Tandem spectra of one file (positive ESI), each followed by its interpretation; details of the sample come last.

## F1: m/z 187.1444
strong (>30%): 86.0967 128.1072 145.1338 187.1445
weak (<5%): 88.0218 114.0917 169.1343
Main product ions: 169.1343 C9H17N2O+, 145.1338 C7H17N2O+, 128.1072 C7H14NO+, 86.0967 C5H12N+. [M+H]+ of C9H18N2O2: N-(5-acetamidopentyl)acetamide, CC(=O)NCCCCCNC(C)=O. Likely class: Carboxylic acids and derivatives. Eluted at 43 s.
Candidates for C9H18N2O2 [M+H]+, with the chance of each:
  N-(5-acetamidopentyl)acetamide, CC(=O)NCCCCCNC(C)=O: 1.00
  none of these: 0.00

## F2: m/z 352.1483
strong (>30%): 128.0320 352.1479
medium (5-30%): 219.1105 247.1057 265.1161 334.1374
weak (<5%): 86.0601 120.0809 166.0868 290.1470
Assigned ions: 334.1374 C14H21N3NaO5+, 247.1057 C11H16N2NaO3+, 128.0320 C3H7NNaO3+. Ion C14H23N3NaO6+, likely [M+Na]+ of C14H23N3O6; structure open. Eluted at 71 s.

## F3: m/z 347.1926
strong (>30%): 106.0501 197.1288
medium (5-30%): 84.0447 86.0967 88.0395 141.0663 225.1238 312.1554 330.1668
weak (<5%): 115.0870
Fragment formulas: 312.1554 C14H22N3O5+, 225.1238 C11H17N2O3+, 197.1288 C10H17N2O2+, 106.0501 C3H8NO3+, 86.0967 C5H12N+, 84.0447 C4H6NO+. Ion C14H27N4O6+, likely [M+NH4]+ of C14H23N3O6; structure open. Eluted at 77 s.
Candidates, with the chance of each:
  Gln-Ile-Ser, CCC(C)C(NC(=O)C(N)CCC(N)=O)C(=O)NC(CO)C(=O)O as [M+H]+: 0.05
  Gln-Leu-Ser, CC(C)CC(NC(=O)C(N)CCC(N)=O)C(=O)NC(CO)C(=O)O as [M+H]+: 0.05
  CC(C)CC(NC(=O)C1CCC(=O)N1)C(=O)NC(CO)C(=O)O as [M+NH4]+ (in silico): 0.04
  none of these: 0.86

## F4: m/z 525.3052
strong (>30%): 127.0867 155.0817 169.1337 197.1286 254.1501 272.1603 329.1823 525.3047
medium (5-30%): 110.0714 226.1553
Fragment formulas: 169.1337 C9H17N2O+, 155.0817 C7H11N2O2+. Ion C24H41N6O7+, likely [M+H]+ of C24H40N6O7; structure open. Likely class: Polypeptides. Eluted at 100 s.
Candidates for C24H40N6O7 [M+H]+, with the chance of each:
  CC(C)C(NC(=O)C1CCCN1)C(=O)NCC(=O)N1CCCC1C(=O)NC(C(=O)NCC(=O)O)C(C)C (in silico): 0.21
  none of these: 0.79

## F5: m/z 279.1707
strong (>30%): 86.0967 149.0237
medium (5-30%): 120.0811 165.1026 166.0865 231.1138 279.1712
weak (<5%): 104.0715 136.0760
Main product ions: 231.1138 C13H15N2O2+, 166.0865 C9H12NO2+, 165.1026 C9H13N2O+, 149.0237 C8H5O3+, 120.0811 C8H10N+, 86.0967 C5H12N+. Ion formula C15H23N2O3+; adduct and structure open. Likely class: Carboxylic acids and derivatives. Eluted at 150 s.

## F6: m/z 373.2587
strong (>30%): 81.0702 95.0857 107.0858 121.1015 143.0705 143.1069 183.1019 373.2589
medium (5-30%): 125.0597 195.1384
Assigned ions: 183.1019 C10H15O3+, 143.0705 C7H11O3+, 107.0858 C8H11+, 95.0857 C7H11+. Ion C20H37O6+, likely [M+H]+ of C20H36O6; structure open. Eluted at 230 s.
Candidates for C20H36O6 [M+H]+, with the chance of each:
  CCC1OC(=O)C(C)C(O)C(C)C(O)C(C)CC(C)C(=O)CC(O)C1C: 0.08
  CCC1CC(O)C(C)C(=O)C(C)CC(C)C(O)C(C)C(O)C(C)C(=O)O1: 0.04
  CCC1OC(=O)C(C)C(O)C(C)C(O)CCC(C)C(=O)C(C)C(O)C1C: 0.03
  none of these: 0.85

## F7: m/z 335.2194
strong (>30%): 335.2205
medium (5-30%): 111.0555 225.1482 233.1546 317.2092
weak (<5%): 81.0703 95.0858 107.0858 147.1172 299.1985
Ion formula C18H32NaO4+; adduct and structure open. Another ion of the same compound would help confirm this. Eluted at 237 s.

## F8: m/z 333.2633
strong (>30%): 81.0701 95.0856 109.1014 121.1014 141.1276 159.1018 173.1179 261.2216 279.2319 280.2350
Fragment formulas: 279.2319 C18H31O2+, 109.1014 C8H13+, 95.0856 C7H11+, 81.0701 C6H9+. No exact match. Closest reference: 8-hydroxy-8-(3-octyloxiran-2-yl)octanoic acid, CCCCCCCCC1OC1C(O)CCCCCCC(=O)O ([M+H]+ 315.2530), shifted by +18.0106 (+H2O). Ion formula C18H37O5+. The link is tentative. Eluted at 252 s.

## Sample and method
Organism or sample type: Homo sapiens
MS platform: Q Exactive
Material: tooth powder
Clinical group: no disease reported
Extract: methanol-water (1:1)
Method: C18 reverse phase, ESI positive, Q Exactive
Project: phase2 1000 teeth
